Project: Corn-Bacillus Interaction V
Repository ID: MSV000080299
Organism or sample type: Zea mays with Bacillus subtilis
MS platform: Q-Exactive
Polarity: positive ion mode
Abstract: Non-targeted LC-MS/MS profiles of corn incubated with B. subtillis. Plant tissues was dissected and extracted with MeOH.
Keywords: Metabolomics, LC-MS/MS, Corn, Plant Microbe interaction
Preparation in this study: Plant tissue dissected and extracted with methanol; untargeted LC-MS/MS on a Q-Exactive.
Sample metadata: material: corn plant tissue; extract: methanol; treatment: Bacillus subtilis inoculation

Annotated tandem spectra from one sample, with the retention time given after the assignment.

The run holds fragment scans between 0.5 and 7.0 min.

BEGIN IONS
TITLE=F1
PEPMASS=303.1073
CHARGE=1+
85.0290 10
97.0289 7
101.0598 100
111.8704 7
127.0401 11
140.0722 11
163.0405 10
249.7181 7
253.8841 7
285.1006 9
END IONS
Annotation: Ion formula C13H19O8+; adduct and structure open. Another ion of the same compound would help confirm this. (p = 0.93). Retention 1.0 min.
Peaks:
  85.0290 = C4H5O2+
  97.0289 = C5H5O2+
  101.0598 = C5H9O2+

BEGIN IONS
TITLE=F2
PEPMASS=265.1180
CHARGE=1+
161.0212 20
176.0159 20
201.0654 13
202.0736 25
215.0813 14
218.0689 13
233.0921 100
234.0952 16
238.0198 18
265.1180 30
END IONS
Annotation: Likely formula C13H16N2O4 ([M+H]+, ion C13H17N2O4+). Class: Benzodiazepines. (p = 0.92). Retention 0.5 min.
Peaks:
  201.0654 = C11H9N2O2+ (loss of C2H8O2)
  202.0736 = C11H10N2O2+•
  215.0813 = C12H11N2O2+ (loss of CH6O2)
  218.0689 = C11H10N2O3+•
  233.0921 = C12H13N2O3+ (loss of CH4O)
  265.1180 = C13H17N2O4+ precursor

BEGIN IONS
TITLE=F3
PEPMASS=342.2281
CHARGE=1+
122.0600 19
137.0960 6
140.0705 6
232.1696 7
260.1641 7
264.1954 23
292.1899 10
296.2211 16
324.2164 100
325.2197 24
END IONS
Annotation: Ion formula probably C18H32NO5+. Another ion of the same compound would help confirm this. (p = 0.86). Retention 4.0 min.
Peaks:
  137.0960 = C9H13O+
  232.1696 = C15H22NO+ (loss of C3H10O4)
  260.1641 = C16H22NO2+ (loss of C2H10O3)
  264.1954 = C16H26NO2+ (loss of C2H6O3)
  292.1899 = C17H26NO3+ (loss of CH6O2)
  296.2211 = C17H30NO3+ (loss of CH2O2)
  324.2164 = C18H30NO4+ (loss of H2O)

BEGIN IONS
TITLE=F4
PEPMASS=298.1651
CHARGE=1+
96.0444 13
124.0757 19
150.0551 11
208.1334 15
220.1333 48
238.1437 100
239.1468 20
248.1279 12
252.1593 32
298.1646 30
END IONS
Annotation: Ion formula C15H24NO5+; adduct and structure open. (p = 0.96). Retention 3.2 min.
Peaks:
  96.0444 = C5H6NO+
  124.0757 = C7H10NO+ (loss of C8H14O4)
  150.0551 = C8H8NO2+ (loss of C7H16O3)
  208.1334 = C12H18NO2+ (loss of C3H6O3)
  220.1333 = C13H18NO2+ (loss of C2H6O3)
  238.1437 = C13H20NO3+ (loss of C2H4O2)
  248.1279 = C14H18NO3+ (loss of CH6O2)
  252.1593 = C14H22NO3+ (loss of CH2O2)
  298.1646 = C15H24NO5+ precursor

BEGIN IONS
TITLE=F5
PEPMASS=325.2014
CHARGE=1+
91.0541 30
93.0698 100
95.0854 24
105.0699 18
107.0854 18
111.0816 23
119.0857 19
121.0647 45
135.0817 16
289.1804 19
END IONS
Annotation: Ion formula C18H29O5+; adduct and structure open. (p = 1.00). Retention 4.0 min.
Peaks:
  91.0541 = C7H7+
  93.0698 = C7H9+
  95.0854 = C7H11+
  105.0699 = C8H9+
  107.0854 = C8H11+
  119.0857 = C9H11+
  121.0647 = C8H9O+
  289.1804 = C18H25O3+ (loss of 2 H2O)

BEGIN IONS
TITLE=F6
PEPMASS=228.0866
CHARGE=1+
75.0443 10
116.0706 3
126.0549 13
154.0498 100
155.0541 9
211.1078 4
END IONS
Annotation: Likely formula C10H13NO5 ([M+H]+, ion C10H14NO5+). (p = 0.94). Retention 0.7 min.
Peaks:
  75.0443 = C3H7O2+ (loss of C7H7NO3)
  126.0549 = C6H8NO2+ (loss of C4H6O3)
  154.0498 = C7H8NO3+ (loss of C3H6O2)

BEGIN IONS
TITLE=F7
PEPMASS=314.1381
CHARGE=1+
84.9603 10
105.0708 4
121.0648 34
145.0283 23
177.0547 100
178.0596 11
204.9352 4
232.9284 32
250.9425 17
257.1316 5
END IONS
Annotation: Ion formula C18H20NO4+; adduct and structure open. Class: Phenols. (p = 1.00). Retention 3.2 min.
Peaks:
  121.0648 = C8H9O+ (loss of C10H11NO3)
  145.0283 = C9H5O2+ (loss of C9H15NO2)
  177.0547 = C10H9O3+ (loss of C8H11NO)

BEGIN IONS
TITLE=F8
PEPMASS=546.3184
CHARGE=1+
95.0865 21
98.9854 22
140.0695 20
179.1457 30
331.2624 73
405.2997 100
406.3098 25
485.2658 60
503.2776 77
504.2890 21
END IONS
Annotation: Likely formula C27H48NO8P ([M+H]+, ion C27H49NO8P+). Class: Glycerophospholipids. (p = 0.96). Retention 4.7 min.
Peaks:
  95.0865 = C7H11+
  140.0695 = C7H10NO2+
  331.2624 = C22H35O2+
  405.2997 = C25H41O4+ (loss of C2H8NO4P)
  406.3098 = C21H45NO4P+ (loss of C6H4O4)
  485.2658 = C25H42O7P+ (loss of C2H7NO)
  503.2776 = C25H44O8P+ (loss of C2H5N)

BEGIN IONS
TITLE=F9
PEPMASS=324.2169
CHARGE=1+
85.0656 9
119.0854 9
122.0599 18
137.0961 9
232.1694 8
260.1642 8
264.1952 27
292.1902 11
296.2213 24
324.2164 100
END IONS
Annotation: Ion formula C18H30NO4+; adduct and structure open. (p = 0.98). Retention 4.0 min.
Peaks:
  85.0656 = C5H9O+
  119.0854 = C9H11+
  122.0599 = C7H8NO+
  137.0961 = C9H13O+ (loss of C9H17NO3)
  232.1694 = C15H22NO+ (loss of C3H8O3)
  260.1642 = C16H22NO2+ (loss of C2H8O2)
  264.1952 = C16H26NO2+ (loss of C2H4O2)
  292.1902 = C17H26NO3+ (loss of CH4O)
  296.2213 = C17H30NO3+ (loss of CO)
  324.2164 = C18H30NO4+ precursor

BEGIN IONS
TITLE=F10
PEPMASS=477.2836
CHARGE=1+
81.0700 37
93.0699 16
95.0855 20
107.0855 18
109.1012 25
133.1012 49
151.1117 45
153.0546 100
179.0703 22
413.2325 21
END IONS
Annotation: Ion formula C27H41O7+; adduct and structure open. (p = 0.91). Retention 5.2 min.
Peaks:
  81.0700 = C6H9+
  93.0699 = C7H9+
  95.0855 = C7H11+
  107.0855 = C8H11+
  109.1012 = C8H13+
  133.1012 = C10H13+
  151.1117 = C10H15O+
  153.0546 = C8H9O3+
  179.0703 = C10H11O3+
  413.2325 = C25H33O5+ (loss of C2H8O2)

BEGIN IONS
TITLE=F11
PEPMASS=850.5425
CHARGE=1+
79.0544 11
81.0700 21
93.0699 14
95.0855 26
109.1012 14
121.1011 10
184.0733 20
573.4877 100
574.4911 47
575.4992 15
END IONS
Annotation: phosphatidylinositol; PI 34:3; C43H77O13P; [M+NH4]+. Retention 5.3 min.
Peaks:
  79.0544 = C6H7+
  81.0700 = C6H9+
  93.0699 = C7H9+
  95.0855 = C7H11+
  109.1012 = C8H13+
  121.1011 = C9H13+
  573.4877 = C37H65O4+

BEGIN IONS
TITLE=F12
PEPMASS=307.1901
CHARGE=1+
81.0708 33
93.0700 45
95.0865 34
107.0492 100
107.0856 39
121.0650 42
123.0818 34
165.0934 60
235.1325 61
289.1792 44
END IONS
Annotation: Ion formula C18H27O4+; adduct and structure open. (p = 0.98). Retention 3.8 min.
Peaks:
  81.0708 = C6H9+
  93.0700 = C7H9+
  95.0865 = C7H11+
  107.0492 = C7H7O+
  107.0856 = C8H11+
  121.0650 = C8H9O+ (loss of C10H18O3)
  235.1325 = C14H19O3+ (loss of C4H8O)
  289.1792 = C18H25O3+ (loss of H2O)

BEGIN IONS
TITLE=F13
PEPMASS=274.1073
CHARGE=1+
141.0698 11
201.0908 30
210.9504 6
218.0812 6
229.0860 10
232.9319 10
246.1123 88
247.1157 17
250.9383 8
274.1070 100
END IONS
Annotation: Likely formula C15H15NO4 ([M+H]+, ion C15H16NO4+). (p = 0.95). Retention 2.8 min.
Peaks:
  141.0698 = C11H9+ (loss of C4H7NO4)
  201.0908 = C13H13O2+ (loss of C2H3NO2)
  218.0812 = C12H12NO3+ (loss of C3H4O)
  229.0860 = C14H13O3+ (loss of CH3NO)
  246.1123 = C14H16NO3+ (loss of CO)
  274.1070 = C15H16NO4+ precursor

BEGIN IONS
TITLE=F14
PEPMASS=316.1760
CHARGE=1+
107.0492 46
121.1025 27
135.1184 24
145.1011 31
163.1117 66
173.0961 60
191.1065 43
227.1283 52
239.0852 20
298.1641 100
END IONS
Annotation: Level 4: C15H25NO6 | [M+H]+. Retention 3.3 min.
Peaks:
  107.0492 = C7H7O+
  145.1011 = C11H13+ (loss of C4H13NO6)
  163.1117 = C11H15O+ (loss of C4H11NO5)
  173.0961 = C12H13O+ (loss of C3H13NO5)
  191.1065 = C12H15O2+ (loss of C3H11NO4)
  227.1283 = C12H19O4+ (loss of C3H7NO2)
  298.1641 = C15H24NO5+ (loss of H2O)

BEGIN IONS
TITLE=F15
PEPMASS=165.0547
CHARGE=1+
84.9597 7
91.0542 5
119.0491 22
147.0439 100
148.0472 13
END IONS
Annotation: Ion formula C9H9O3+; adduct and structure open. Class: Cinnamic acids and derivatives. (p = 1.00). Retention 1.9 min.
Peaks:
  91.0542 = C7H7+ (loss of C2H2O3)
  119.0491 = C8H7O+ (loss of CH2O2)
  147.0439 = C9H7O2+ (loss of H2O)

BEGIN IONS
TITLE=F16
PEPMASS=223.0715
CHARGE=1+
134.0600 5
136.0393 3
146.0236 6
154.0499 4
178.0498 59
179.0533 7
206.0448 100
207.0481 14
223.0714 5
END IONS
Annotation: Ion formula C10H11N2O4+; adduct and structure open. (p = 0.99). Retention 1.8 min.
Peaks:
  134.0600 = C8H8NO+ (loss of C2H3NO3)
  154.0499 = C7H8NO3+ (loss of C3H3NO)
  178.0498 = C9H8NO3+ (loss of CH3NO)
  206.0448 = C10H8NO4+ (loss of NH3)
  223.0714 = C10H11N2O4+ precursor

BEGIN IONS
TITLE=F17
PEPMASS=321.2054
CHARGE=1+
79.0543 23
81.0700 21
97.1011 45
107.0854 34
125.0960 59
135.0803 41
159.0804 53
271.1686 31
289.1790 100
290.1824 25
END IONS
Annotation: Likely formula C19H28O4 ([M+H]+, ion C19H29O4+). (p = 0.94). Retention 5.1 min.
Peaks:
  79.0543 = C6H7+
  81.0700 = C6H9+
  97.1011 = C7H13+
  107.0854 = C8H11+
  125.0960 = C8H13O+ (loss of C11H16O3)
  135.0803 = C9H11O+ (loss of C10H18O3)
  159.0804 = C11H11O+ (loss of C8H18O3)
  271.1686 = C18H23O2+ (loss of CH6O2)
  289.1790 = C18H25O3+ (loss of CH4O)

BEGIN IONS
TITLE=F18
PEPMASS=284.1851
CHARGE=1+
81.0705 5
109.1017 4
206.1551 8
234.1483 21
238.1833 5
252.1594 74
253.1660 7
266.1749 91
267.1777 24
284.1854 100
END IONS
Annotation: Ion formula C15H26NO4+; adduct and structure open. (p = 1.00). Retention 3.2 min.
Peaks:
  81.0705 = C6H9+
  109.1017 = C8H13+ (loss of C7H13NO4)
  206.1551 = C13H20NO+ (loss of C2H6O3)
  234.1483 = C14H20NO2+ (loss of CH6O2)
  252.1594 = C14H22NO3+ (loss of CH4O)
  266.1749 = C15H24NO3+ (loss of H2O)
  284.1854 = C15H26NO4+ precursor

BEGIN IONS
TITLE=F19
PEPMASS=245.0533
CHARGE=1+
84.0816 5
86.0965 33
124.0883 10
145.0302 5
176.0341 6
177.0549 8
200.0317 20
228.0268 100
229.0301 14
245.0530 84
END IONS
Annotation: Ion formula C10H10N2NaO4+; adduct and structure open. Another ion of the same compound would help confirm this. (p = 0.97). Retention 1.8 min.
Peaks:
  176.0341 = C9H6NO3+ (loss of CH4NNaO)
  177.0549 = C10H9O3+ (loss of HN2NaO)
  200.0317 = C9H7NNaO3+ (loss of CH3NO)
  228.0268 = C10H7NNaO4+ (loss of NH3)
  245.0530 = C10H10N2NaO4+ precursor
